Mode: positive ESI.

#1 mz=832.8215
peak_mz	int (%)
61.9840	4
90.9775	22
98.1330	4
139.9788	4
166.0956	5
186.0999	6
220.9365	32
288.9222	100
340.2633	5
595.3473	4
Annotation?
Unassigned. RT = 11.0 min

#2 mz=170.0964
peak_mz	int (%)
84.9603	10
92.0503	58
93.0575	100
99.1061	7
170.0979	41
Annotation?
The ion is C12H12N+. (p = 1.00). RT = 7.4 min

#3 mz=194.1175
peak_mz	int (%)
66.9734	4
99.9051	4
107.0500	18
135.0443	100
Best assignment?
Main product ions: 135.0443 C8H7O2+, 107.0500 C7H7O+. The ion is C11H16NO2+. (p = 0.99). RT = 4.2 min

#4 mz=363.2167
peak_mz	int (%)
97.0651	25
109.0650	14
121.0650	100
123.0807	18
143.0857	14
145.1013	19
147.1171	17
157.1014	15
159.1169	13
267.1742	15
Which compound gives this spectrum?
Main product ions: 145.1013 C11H13+, 121.0650 C8H9O+, 97.0651 C6H9O+. [M+H]+, C21H30O5, CC12CCC(=O)C=C1CCC1C2C(O)CC2(C)C1CCC2(O)C(=O)CO, Hydrocortisone [level 2]. RT = 9.0 min

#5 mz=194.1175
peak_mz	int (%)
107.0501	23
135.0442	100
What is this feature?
Peaks explained: 135.0442 C8H7O2+, 107.0501 C7H7O+. The ion is C11H16NO2+. (p = 0.99). RT = 3.8 min

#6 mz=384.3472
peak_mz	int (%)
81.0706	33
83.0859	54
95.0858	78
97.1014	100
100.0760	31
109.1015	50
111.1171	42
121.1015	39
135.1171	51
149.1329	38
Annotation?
Assigned ions: 97.1014 C7H13+, 95.0858 C7H11+. Likely formula C23H45NO3 ([M+H]+, ion C23H46NO3+). (p = 0.96). RT = 10.8 min.
Structure candidates for C23H45NO3 [M+H]+, most likely first: 23-amino-23-oxotricosanoic acid, NC(=O)CCCCCCCCCCCCCCCCCCCCCC(=O)O 0.13 | not listed 0.87

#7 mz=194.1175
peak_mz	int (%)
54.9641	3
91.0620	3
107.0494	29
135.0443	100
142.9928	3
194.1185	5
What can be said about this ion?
The ion is C11H16NO2+. (p = 0.99). RT = 4.1 min

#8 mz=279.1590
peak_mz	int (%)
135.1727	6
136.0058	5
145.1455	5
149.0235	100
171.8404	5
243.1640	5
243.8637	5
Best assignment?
Likely formula C16H22O4 ([M+H]+, ion C16H23O4+). Likely class: Benzene and substituted derivatives. (p = 0.95). RT = 2.9 min.
Structure candidates for C16H22O4 [M+H]+, most likely first: Dibutyl phthalate, CCCCOC(=O)c1ccccc1C(=O)OCCCC 0.30 | Diisobutyl phthalate, CC(C)COC(=O)c1ccccc1C(=O)OCC(C)C 0.08 | Octyl hydrogen phthalate, CCCCCCCCOC(=O)c1ccccc1C(=O)O 0.06 | not listed 0.56

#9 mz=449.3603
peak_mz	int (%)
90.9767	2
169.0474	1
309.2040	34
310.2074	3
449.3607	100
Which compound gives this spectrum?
Likely formula C26H50O4 ([M+Na]+, ion C26H50NaO4+). (p = 0.99). RT = 10.7 min.
Structure candidates for C26H50O4 [M+Na]+, most likely first: bis(8-methylnonyl) hexanedioate, CC(C)CCCCCCCOC(=O)CCCCC(=O)OCCCCCCCC(C)C 0.24 | bis(2-propylheptyl) hexanedioate, CCCCCC(CCC)COC(=O)CCCCC(=O)OCC(CCC)CCCCC 0.13 | bis(2-ethyloctyl) hexanedioate, CCCCCCC(CC)COC(=O)CCCCC(=O)OCC(CC)CCCCCC 0.05 | bis(5-methyl-2-propan-2-ylhexyl) hexanedioate, CC(C)CCC(COC(=O)CCCCC(=O)OCC(CCC(C)C)C(C)C)C(C)C 0.04 | not listed 0.54

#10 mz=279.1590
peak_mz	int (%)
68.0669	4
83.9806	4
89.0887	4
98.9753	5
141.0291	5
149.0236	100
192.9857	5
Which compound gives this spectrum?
Likely formula C16H22O4 ([M+H]+, ion C16H23O4+). Likely class: Benzene and substituted derivatives. (p = 0.95). RT = 5.1 min.
Structure candidates for C16H22O4 [M+H]+, most likely first: Dibutyl phthalate, CCCCOC(=O)c1ccccc1C(=O)OCCCC 0.30 | Diisobutyl phthalate, CC(C)COC(=O)c1ccccc1C(=O)OCC(C)C 0.08 | Octyl hydrogen phthalate, CCCCCCCCOC(=O)c1ccccc1C(=O)O 0.06 | 2-Methyl butyl propyl phthalate, CCCOC(=O)c1ccccc1C(=O)OCC(C)CC 0.03 | not listed 0.53

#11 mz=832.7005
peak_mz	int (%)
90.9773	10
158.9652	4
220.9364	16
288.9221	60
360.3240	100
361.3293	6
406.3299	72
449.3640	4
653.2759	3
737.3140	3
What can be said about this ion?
Unknown. RT = 10.8 min

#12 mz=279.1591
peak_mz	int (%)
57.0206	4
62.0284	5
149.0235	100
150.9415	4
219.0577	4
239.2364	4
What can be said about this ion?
Likely formula C16H22O4 ([M+H]+, ion C16H23O4+). Likely class: Benzene and substituted derivatives. (p = 0.95). RT = 5.3 min.
Structure candidates for C16H22O4 [M+H]+, most likely first: Dibutyl phthalate, CCCCOC(=O)c1ccccc1C(=O)OCCCC 0.30 | Diisobutyl phthalate, CC(C)COC(=O)c1ccccc1C(=O)OCC(C)C 0.08 | Octyl hydrogen phthalate, CCCCCCCCOC(=O)c1ccccc1C(=O)O 0.07 | MEHP, CCCCC(CC)COC(=O)c1ccccc1C(=O)O 0.05 | not listed 0.50

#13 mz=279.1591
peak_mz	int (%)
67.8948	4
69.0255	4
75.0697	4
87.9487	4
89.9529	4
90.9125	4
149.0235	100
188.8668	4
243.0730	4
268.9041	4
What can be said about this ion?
Likely formula C16H22O4 ([M+H]+, ion C16H23O4+). Likely class: Benzene and substituted derivatives. (p = 0.94). RT = 6.4 min.
Structure candidates for C16H22O4 [M+H]+, most likely first: Diisobutyl phthalate, CC(C)COC(=O)c1ccccc1C(=O)OCC(C)C 0.30 | Dibutyl phthalate, CCCCOC(=O)c1ccccc1C(=O)OCCCC 0.07 | Octyl hydrogen phthalate, CCCCCCCCOC(=O)c1ccccc1C(=O)O 0.07 | MEHP, CCCCC(CC)COC(=O)c1ccccc1C(=O)O 0.05 | not listed 0.51

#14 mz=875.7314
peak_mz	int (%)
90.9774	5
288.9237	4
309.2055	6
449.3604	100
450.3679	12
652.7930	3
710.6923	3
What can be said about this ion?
Assigned ions: 449.3604 C26H50NaO4+, 309.2055 C18H29O4+. The ion is C52H100NaO8+. (p = 0.97). RT = 10.7 min

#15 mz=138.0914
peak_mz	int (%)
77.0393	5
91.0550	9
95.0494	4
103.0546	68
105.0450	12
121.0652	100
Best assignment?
Fragments: 121.0652 C8H9O+, 103.0546 C8H7+, 91.0550 C7H7+. C8H11NO, seen as [M+H]+. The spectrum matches Tyramine, c1cc(O)ccc1CCN (MSI level 2). The isomer m-Tyramine (NCCc1cccc(O)c1) fits about as well. RT = 2.5 min

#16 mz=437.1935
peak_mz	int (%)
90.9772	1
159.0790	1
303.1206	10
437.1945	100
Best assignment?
Main product ions: 303.1206 C15H20NaO5+, 159.0790 C9H12NaO+. The ion is C24H30NaO6+. (p = 0.96). RT = 9.9 min.
Structure candidates for C24H30O6 [M+Na]+, most likely first: Dimethyldibenzylidene sorbitol, Cc1ccc(C2OC3COC(c4ccc(C)c(C)c4)OC3C(C(O)CO)O2)cc1C 0.06 | CCc1ccc(C2OC3COC(c4ccc(CC)cc4)OC3C(C(O)CO)O2)cc1 0.04 | Cc1ccc(C2OC3COC(c4ccc(C)cc4C)OC3C(C(O)CO)O2)c(C)c1 0.04 | Cc1cc(C)cc(C2OC3COC(c4cc(C)cc(C)c4)OC3C(C(O)CO)O2)c1 0.04 | not listed 0.82

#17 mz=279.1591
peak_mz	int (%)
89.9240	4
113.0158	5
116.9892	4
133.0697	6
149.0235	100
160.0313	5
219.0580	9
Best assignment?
Likely formula C16H22O4 ([M+H]+, ion C16H23O4+). Likely class: Benzene and substituted derivatives. (p = 0.95). RT = 4.3 min.
Structure candidates for C16H22O4 [M+H]+, most likely first: Diisobutyl phthalate, CC(C)COC(=O)c1ccccc1C(=O)OCC(C)C 0.30 | Dibutyl phthalate, CCCCOC(=O)c1ccccc1C(=O)OCCCC 0.07 | Octyl hydrogen phthalate, CCCCCCCCOC(=O)c1ccccc1C(=O)O 0.06 | not listed 0.57

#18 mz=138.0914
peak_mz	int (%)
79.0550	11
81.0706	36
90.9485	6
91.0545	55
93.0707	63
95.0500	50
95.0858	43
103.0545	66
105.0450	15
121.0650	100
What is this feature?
Fragments: 121.0650 C8H9O+, 103.0545 C8H7+, 95.0858 C7H11+, 95.0500 C6H7O+, 93.0707 C7H9+, 91.0545 C7H7+. The ion is C8H12NO+. Likely class: Benzene and substituted derivatives. (p = 1.00). RT = 2.7 min

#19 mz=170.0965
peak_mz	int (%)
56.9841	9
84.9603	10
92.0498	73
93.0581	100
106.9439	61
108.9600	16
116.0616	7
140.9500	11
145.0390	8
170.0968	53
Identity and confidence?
The ion is C12H12N+. Likely class: Benzene and substituted derivatives. (p = 1.00). RT = 11.0 min

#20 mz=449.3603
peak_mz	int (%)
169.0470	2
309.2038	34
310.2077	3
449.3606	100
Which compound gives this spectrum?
Fragments: 309.2038 C16H30NaO4+, 169.0470 C6H10NaO4+. Likely formula C26H50O4 ([M+Na]+, ion C26H50NaO4+). Likely class: Fatty Acyls. (p = 0.99). RT = 10.6 min.
Structure candidates for C26H50O4 [M+Na]+, most likely first: bis(8-methylnonyl) hexanedioate, CC(C)CCCCCCCOC(=O)CCCCC(=O)OCCCCCCCC(C)C 0.24 | bis(2-propylheptyl) hexanedioate, CCCCCC(CCC)COC(=O)CCCCC(=O)OCC(CCC)CCCCC 0.13 | bis(2-ethyloctyl) hexanedioate, CCCCCCC(CC)COC(=O)CCCCC(=O)OCC(CC)CCCCCC 0.05 | bis(5-methyl-2-propan-2-ylhexyl) hexanedioate, CC(C)CCC(COC(=O)CCCCC(=O)OCC(CCC(C)C)C(C)C)C(C)C 0.04 | not listed 0.54

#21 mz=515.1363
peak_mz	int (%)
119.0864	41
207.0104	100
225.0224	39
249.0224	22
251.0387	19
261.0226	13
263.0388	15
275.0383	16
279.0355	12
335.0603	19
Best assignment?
Unknown. RT = 9.7 min

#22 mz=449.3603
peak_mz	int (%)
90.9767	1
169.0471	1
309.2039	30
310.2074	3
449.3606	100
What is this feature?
Peaks explained: 309.2039 C16H30NaO4+, 169.0471 C6H10NaO4+. Likely formula C26H50O4 ([M+Na]+, ion C26H50NaO4+). Likely class: Fatty Acyls. (p = 0.99). RT = 10.6 min.
Structure candidates for C26H50O4 [M+Na]+, most likely first: bis(8-methylnonyl) hexanedioate, CC(C)CCCCCCCOC(=O)CCCCC(=O)OCCCCCCCC(C)C 0.24 | bis(2-propylheptyl) hexanedioate, CCCCCC(CCC)COC(=O)CCCCC(=O)OCC(CCC)CCCCC 0.13 | bis(2-ethyloctyl) hexanedioate, CCCCCCC(CC)COC(=O)CCCCC(=O)OCC(CC)CCCCCC 0.05 | bis(5-methyl-2-propan-2-ylhexyl) hexanedioate, CC(C)CCC(COC(=O)CCCCC(=O)OCC(CCC(C)C)C(C)C)C(C)C 0.04 | not listed 0.54

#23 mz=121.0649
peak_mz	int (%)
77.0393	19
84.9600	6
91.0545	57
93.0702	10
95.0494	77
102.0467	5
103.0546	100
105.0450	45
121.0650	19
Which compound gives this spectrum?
Fragment formulas: 103.0546 C8H7+, 95.0494 C6H7O+, 93.0702 C7H9+, 91.0545 C7H7+, 77.0393 C6H5+. The ion is C8H9O+. (p = 1.00). RT = 2.5 min

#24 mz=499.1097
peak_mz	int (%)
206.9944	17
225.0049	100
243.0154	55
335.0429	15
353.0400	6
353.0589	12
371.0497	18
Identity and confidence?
Unassigned. RT = 5.5 min

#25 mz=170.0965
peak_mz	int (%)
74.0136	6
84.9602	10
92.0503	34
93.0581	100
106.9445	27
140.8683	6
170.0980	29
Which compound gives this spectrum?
The ion is C12H12N+. Likely class: Benzene and substituted derivatives. (p = 1.00). RT = 9.5 min

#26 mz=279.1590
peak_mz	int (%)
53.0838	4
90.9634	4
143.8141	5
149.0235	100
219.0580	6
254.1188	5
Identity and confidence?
Likely formula C16H22O4 ([M+H]+, ion C16H23O4+). Likely class: Benzene and substituted derivatives. (p = 0.95). RT = 3.8 min.
Structure candidates for C16H22O4 [M+H]+, most likely first: Diisobutyl phthalate, CC(C)COC(=O)c1ccccc1C(=O)OCC(C)C 0.28 | Dibutyl phthalate, CCCCOC(=O)c1ccccc1C(=O)OCCCC 0.07 | Octyl hydrogen phthalate, CCCCCCCCOC(=O)c1ccccc1C(=O)O 0.06 | not listed 0.59

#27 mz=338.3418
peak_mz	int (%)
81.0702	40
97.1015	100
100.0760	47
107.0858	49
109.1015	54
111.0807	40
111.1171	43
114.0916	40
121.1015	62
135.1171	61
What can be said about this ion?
Assigned ions: 121.1015 C9H13+, 97.1015 C7H13+. C22H43NO, [M+H]+: FA 22:1 amide or an isomer (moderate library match). Double-bond position and branching are not determined. Class: fatty acid amide. RT = 11.6 min

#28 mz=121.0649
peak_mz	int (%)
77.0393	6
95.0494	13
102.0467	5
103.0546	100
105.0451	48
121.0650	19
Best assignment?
Main product ions: 103.0546 C8H7+, 95.0494 C6H7O+, 77.0393 C6H5+. The ion is C8H9O+. (p = 1.00). RT = 2.5 min

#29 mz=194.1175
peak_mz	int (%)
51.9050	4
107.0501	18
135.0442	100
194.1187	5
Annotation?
Fragments: 135.0442 C8H7O2+, 107.0501 C7H7O+. The ion is C11H16NO2+. (p = 0.99). RT = 3.6 min

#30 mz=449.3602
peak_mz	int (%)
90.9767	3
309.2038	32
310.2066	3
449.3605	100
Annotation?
Likely formula C26H50O4 ([M+Na]+, ion C26H50NaO4+). Likely class: Fatty Acyls. (p = 0.99). RT = 10.5 min.
Structure candidates for C26H50O4 [M+Na]+, most likely first: bis(8-methylnonyl) hexanedioate, CC(C)CCCCCCCOC(=O)CCCCC(=O)OCCCCCCCC(C)C 0.24 | bis(2-propylheptyl) hexanedioate, CCCCCC(CCC)COC(=O)CCCCC(=O)OCC(CCC)CCCCC 0.13 | bis(2-ethyloctyl) hexanedioate, CCCCCCC(CC)COC(=O)CCCCC(=O)OCC(CC)CCCCCC 0.05 | bis(5-methyl-2-propan-2-ylhexyl) hexanedioate, CC(C)CCC(COC(=O)CCCCC(=O)OCC(CCC(C)C)C(C)C)C(C)C 0.04 | not listed 0.54

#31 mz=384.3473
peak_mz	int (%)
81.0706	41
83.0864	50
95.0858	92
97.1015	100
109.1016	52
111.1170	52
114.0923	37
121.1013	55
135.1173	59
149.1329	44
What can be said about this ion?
Fragments: 135.1173 C10H15+, 97.1015 C7H13+, 95.0858 C7H11+. Likely formula C23H45NO3 ([M+H]+, ion C23H46NO3+). (p = 0.95). RT = 10.7 min.
Structure candidates for C23H45NO3 [M+H]+, most likely first: 23-amino-23-oxotricosanoic acid, NC(=O)CCCCCCCCCCCCCCCCCCCCCC(=O)O 0.13 | not listed 0.87

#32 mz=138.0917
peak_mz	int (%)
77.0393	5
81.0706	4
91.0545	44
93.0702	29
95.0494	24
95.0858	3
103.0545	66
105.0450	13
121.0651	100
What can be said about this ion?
Fragment formulas: 121.0651 C8H9O+, 103.0545 C8H7+, 91.0545 C7H7+. The ion is C8H12NO+. Likely class: Benzene and substituted derivatives. (p = 1.00). RT = 2.6 min

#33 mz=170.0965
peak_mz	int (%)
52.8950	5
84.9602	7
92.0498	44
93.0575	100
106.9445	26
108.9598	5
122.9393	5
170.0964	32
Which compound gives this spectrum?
The ion is C12H12N+. Likely class: Benzene and substituted derivatives. (p = 1.00). RT = 9.7 min

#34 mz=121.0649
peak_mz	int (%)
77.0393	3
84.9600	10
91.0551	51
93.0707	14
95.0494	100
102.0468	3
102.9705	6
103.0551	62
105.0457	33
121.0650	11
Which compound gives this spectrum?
Fragment formulas: 103.0551 C8H7+, 95.0494 C6H7O+, 91.0551 C7H7+. The ion is C8H9O+. (p = 1.00) May be an in-source fragment of scan 32. RT = 2.7 min

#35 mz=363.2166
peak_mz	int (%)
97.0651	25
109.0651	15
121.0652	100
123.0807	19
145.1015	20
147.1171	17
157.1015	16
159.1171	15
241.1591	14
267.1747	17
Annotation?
Putatively Hydrocortisone (C21H30O5, [M+H]+): CC12CCC(=O)C=C1CCC1C2C(O)CC2(C)C1CCC2(O)C(=O)CO. Compound class: Lipids and lipid-like molecules / Steroids and steroid derivatives. RT = 9.0 min

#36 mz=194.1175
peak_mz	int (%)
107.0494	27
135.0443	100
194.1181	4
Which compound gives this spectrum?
Fragment formulas: 135.0443 C8H7O2+, 107.0494 C7H7O+. The ion is C11H16NO2+. (p = 0.99). RT = 3.9 min

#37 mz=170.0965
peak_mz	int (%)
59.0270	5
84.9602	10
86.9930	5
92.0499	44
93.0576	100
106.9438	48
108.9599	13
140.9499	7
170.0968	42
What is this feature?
The ion is C12H12N+. Likely class: Benzene and substituted derivatives. (p = 1.00). RT = 11.1 min

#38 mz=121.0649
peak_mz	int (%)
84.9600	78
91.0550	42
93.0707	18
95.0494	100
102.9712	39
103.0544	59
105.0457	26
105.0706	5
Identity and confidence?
Fragments: 103.0544 C8H7+, 95.0494 C6H7O+, 91.0550 C7H7+. The ion is C8H9O+. (p = 1.00). RT = 2.7 min

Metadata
Acquired on: Thermo Fusion
Material: metabolite standards
Run type: standard
Title: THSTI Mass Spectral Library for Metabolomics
